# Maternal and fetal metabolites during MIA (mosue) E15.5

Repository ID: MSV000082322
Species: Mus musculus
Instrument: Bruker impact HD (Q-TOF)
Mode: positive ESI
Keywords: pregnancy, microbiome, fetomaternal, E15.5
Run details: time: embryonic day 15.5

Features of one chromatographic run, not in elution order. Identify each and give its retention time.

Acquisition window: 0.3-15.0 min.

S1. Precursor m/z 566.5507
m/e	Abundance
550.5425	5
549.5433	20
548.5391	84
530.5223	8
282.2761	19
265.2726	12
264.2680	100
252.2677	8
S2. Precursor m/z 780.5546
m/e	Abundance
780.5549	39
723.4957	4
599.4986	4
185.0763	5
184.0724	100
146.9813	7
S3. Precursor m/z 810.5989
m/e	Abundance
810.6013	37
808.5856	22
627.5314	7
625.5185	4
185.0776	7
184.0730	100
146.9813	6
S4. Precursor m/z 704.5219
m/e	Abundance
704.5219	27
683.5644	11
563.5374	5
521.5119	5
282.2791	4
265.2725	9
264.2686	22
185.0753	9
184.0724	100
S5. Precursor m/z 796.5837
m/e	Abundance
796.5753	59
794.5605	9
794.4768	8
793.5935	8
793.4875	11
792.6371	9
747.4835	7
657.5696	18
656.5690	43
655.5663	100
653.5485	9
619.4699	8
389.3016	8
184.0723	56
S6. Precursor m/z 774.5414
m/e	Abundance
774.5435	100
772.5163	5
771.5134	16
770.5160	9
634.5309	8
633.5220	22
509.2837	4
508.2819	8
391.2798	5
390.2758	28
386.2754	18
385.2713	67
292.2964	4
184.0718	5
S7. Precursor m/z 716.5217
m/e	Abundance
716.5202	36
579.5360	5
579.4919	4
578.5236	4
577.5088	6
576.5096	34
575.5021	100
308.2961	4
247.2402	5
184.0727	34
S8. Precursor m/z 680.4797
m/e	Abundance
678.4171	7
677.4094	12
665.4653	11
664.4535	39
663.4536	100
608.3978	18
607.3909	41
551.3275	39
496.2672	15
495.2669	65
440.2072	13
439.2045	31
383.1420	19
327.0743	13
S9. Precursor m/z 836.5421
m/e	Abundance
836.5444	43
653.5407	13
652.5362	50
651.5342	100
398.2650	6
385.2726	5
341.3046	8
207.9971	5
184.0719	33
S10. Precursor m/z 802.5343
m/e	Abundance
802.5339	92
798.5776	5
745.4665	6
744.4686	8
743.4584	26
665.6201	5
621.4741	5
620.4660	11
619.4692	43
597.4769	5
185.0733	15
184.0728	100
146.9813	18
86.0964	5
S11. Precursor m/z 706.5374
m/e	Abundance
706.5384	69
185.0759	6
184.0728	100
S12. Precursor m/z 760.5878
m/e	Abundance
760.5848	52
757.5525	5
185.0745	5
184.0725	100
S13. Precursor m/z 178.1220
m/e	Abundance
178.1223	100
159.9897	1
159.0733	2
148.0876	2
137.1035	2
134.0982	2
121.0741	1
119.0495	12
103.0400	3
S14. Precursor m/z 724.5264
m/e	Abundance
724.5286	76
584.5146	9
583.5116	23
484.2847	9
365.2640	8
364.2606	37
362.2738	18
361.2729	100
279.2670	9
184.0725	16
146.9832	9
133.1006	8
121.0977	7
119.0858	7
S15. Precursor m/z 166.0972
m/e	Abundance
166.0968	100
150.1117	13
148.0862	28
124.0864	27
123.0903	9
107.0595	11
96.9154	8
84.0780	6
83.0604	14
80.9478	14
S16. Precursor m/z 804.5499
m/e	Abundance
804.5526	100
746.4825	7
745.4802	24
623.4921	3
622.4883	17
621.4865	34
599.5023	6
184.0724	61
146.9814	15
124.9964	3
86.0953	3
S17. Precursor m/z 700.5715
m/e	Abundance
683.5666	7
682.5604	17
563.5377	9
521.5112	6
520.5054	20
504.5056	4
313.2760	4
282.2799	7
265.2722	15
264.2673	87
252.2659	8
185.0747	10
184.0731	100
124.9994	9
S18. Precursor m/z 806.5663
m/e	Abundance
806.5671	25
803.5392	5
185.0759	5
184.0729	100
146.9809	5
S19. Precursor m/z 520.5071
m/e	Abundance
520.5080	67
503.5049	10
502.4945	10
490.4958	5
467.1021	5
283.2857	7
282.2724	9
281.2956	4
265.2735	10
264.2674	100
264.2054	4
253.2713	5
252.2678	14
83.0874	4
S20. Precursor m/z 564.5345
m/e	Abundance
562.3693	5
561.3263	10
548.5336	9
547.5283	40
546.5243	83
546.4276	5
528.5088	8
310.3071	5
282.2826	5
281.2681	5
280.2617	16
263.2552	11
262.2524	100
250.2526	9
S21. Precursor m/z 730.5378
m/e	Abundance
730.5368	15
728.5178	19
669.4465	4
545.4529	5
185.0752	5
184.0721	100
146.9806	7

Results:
S1 (566.5507): [M+H]+ of Cer 18:1;O2/18:0, C36H71NO3 (rule-based lipid annotation). Double-bond positions are not determined. RT = 13.4 min.
Peak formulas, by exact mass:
  548.5391: C36H70NO2+ (H2O lost)
  282.2761: C18H36NO+
  264.2680: C18H34N+
  252.2677: C17H34N+
S2 (780.5546): Ion C44H79NO8P+, likely [M+H]+ of C44H78NO8P; structure open. Likely class: Glycerophospholipids. Estimated probability 0.97. RT = 10.5 min.
Peak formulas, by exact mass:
  780.5549: precursor
  599.4986: C39H67O4+ (C5H12NO4P lost)
  184.0724: C5H15NO4P+
S3 (810.5989): Ion C46H85NO8P+, likely [M+H]+ of C46H84NO8P; structure open. Likely class: Glycerophospholipids. RT = 10.6 min.
Peak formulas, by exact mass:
  810.6013: precursor
  627.5314: C41H71O4+ (C5H14NO4P lost)
  184.0730: C5H15NO4P+
S4 (704.5219): PC 30:1, C38H74NO8P, [M+H]+; phosphatidylcholine by its class-specific fragments. RT = 10.8 min.
Peak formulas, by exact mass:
  704.5219: precursor
  563.5374: C37H71O3+ (CH4NO5P lost)
  282.2791: C18H36NO+
  264.2686: C18H34N+
  184.0724: C5H15NO4P+
S5 (796.5837): Ion formula C45H83NO8P+; adduct and structure open. RT = 10.8 min.
Peak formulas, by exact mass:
  796.5753: precursor
  655.5663: C43H75O4+ (C2H8NO4P lost)
  389.3016: C25H41O3+
  184.0723: C5H15NO4P+
S6 (774.5414): Ion formula C45H77NO7P+; adduct and structure open. Likely class: Glycerophospholipids. RT = 11.4 min.
Peak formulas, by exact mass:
  774.5435: precursor
  634.5309: C39H73NO3P+ (C6H4O4 lost)
  633.5220: C43H69O3+ (C2H8NO4P lost)
  508.2819: C27H43NO6P+
  184.0718: C5H15NO4P+
S7 (716.5217): Ion formula C39H75NO8P+; adduct and structure open. Likely class: Glycerophospholipids. RT = 11.4 min.
Peak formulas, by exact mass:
  716.5202: precursor
  579.4919: C36H67O5+ (C3H8NO3P lost)
  576.5096: C33H71NO4P+ (C6H4O4 lost)
  575.5021: C37H67O4+ (C2H8NO4P lost)
  247.2402: C18H31+
  184.0727: C5H15NO4P+
S8 (680.4797): [M+NH4]+ of C42H63O4P: Tris(2,4-di-tert-butylphenyl)phosphate, CC(C)(C)c1ccc(OP(=O)(Oc2ccc(C(C)(C)C)cc2C(C)(C)C)Oc2ccc(C(C)(C)C)cc2C(C)(C)C)c(C(C)(C)C)c1, or an isomer much like it. Likely class: Organic phosphoric acids and derivatives. Estimated probability 0.91. RT = 13.4 min.
Peak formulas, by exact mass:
  663.4536: C42H64O4P+ (NH3 lost)
  608.3978: C38H57O4P+•
  607.3909: C38H56O4P+ (C4H11N lost)
  551.3275: C34H48O4P+ (C8H19N lost)
  327.0743: C18H16O4P+
Structure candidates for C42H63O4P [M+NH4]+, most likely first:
  42% Tris(2,4-di-tert-butylphenyl)phosphate, CC(C)(C)c1ccc(OP(=O)(Oc2ccc(C(C)(C)C)cc2C(C)(C)C)Oc2ccc(C(C)(C)C)cc2C(C)(C)C)c(C(C)(C)C)c1
  58% none of these
S9 (836.5421): phosphatidylserine; PS 40:6; C46H78NO10P; [M+H]+. RT = 11.2 min.
Peak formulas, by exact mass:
  836.5444: precursor
  385.2726: C25H37O3+
  341.3046: C21H41O3+
S10 (802.5343): Ion formula C44H78NNaO8P+; adduct and structure open. Likely class: Glycerophospholipids. Estimated probability 0.94. RT = 10.6 min.
Peak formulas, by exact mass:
  802.5339: precursor
  743.4584: C41H69NaO8P+ (C3H9N lost)
  146.9813: C2H5NaO4P+
  86.0964: C5H12N+
S11 (706.5374): Ion C38H77NO8P+, likely [M+H]+ of C38H76NO8P; structure open. Likely class: Glycerophospholipids. Estimated probability 1.00. RT = 12.2 min.
Peak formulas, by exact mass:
  706.5384: precursor
  184.0728: C5H15NO4P+
S12 (760.5878): PC 34:1, C42H82NO8P, [M+H]+; phosphatidylcholine by its class-specific fragments. Only the total of carbons and double bonds is known. RT = 11.6 min.
Peak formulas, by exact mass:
  760.5848: precursor
  184.0725: C5H15NO4P+
S13 (178.1220): Ion formula C11H16NO+; adduct and structure open. Estimated probability 0.92. RT = 14.7 min.
Peak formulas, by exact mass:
  178.1223: precursor
  148.0876: C10H12O+•
  119.0495: C8H7O+ (C3H9N lost)
S14 (724.5264): Ion formula C41H75NO7P+; adduct and structure open. Likely class: Glycerophospholipids. Estimated probability 1.00. RT = 11.6 min.
Peak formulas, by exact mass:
  724.5286: precursor
  361.2729: C23H37O3+
  279.2670: C19H35O+
  184.0725: C5H15NO4P+
  146.9832: C4H4O4P+
  133.1006: C10H13+
  119.0858: C9H11+
S15 (166.0972): Ion C8H12N3O+, likely [M+H]+ of C8H11N3O; structure open. RT = 13.5 min.
Peak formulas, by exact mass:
  166.0968: precursor
  148.0862: C8H10N3+ (H2O lost)
  124.0864: C6H10N3+ (C2H2O lost)
  123.0903: C7H11N2+ (HNCO lost)
  107.0595: C6H7N2+ (C2H5NO lost)
  83.0604: C4H7N2+ (C4H5NO lost)
Structure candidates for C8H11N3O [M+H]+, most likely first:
  6% CC(=O)Nc1c(N)cccc1N (in silico)
  4% CC(=O)Nc1nc(N)ccc1C (in silico)
  90% none of these
S16 (804.5499): Ion formula C44H80NNaO8P+; adduct and structure open. Likely class: Glycerophospholipids. Estimated probability 0.98. RT = 11.7 min.
Peak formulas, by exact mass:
  804.5526: precursor
  621.4865: C41H65O4+ (C3H15NNaO4P lost)
  599.5023: C39H67O4+
  146.9814: C2H5NaO4P+
  86.0953: C5H12N+
S17 (700.5715): hexosylceramide; HexCer 18:1;O2/16:0; C40H77NO8; [M+H]+. RT = 10.8 min.
Peak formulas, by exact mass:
  682.5604: C40H76NO7+ (H2O lost)
  563.5377: C37H71O3+ (C3H7NO5 lost)
  520.5054: C34H66NO2+ (C6H12O6 lost)
  264.2673: C18H34N+
  252.2659: C17H34N+
S18 (806.5663): Ion C46H81NO8P+, likely [M+H]+ of C46H80NO8P; structure open. Likely class: Glycerophospholipids. Estimated probability 0.90. RT = 10.7 min.
Peak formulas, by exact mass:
  806.5671: precursor
  184.0729: C5H15NO4P+
S19 (520.5071): Lipid: Cer 18:1;O2/16:0 (C34H67NO3, [M+H-H2O]+). RT = 12.4 min.
Peak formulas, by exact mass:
  520.5080: precursor
  502.4945: C34H64NO+ (H2O lost)
  490.4958: C33H64NO+ (CH2O lost)
  264.2674: C18H34N+
  252.2678: C17H34N+
S20 (564.5345): Ion C36H70NO3+, likely [M+H]+ of C36H69NO3; structure open. Likely class: Sphingolipids. Estimated probability 0.98. RT = 12.5 min.
Peak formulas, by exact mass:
  546.5243: C36H68NO2+ (H2O lost)
  528.5088: C36H66NO+ (2 H2O lost)
  310.3071: C20H40NO+
  280.2617: C18H34NO+
  262.2524: C18H32N+
  250.2526: C17H32N+
S21 (730.5378): Ion C40H77NO8P+, likely [M+H]+ of C40H76NO8P; structure open. Likely class: Glycerophospholipids. Estimated probability 0.96. RT = 11.5 min.
Peak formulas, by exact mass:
  730.5368: precursor
  545.4529: C35H61O4+ (C5H16NO4P lost)
  184.0721: C5H15NO4P+
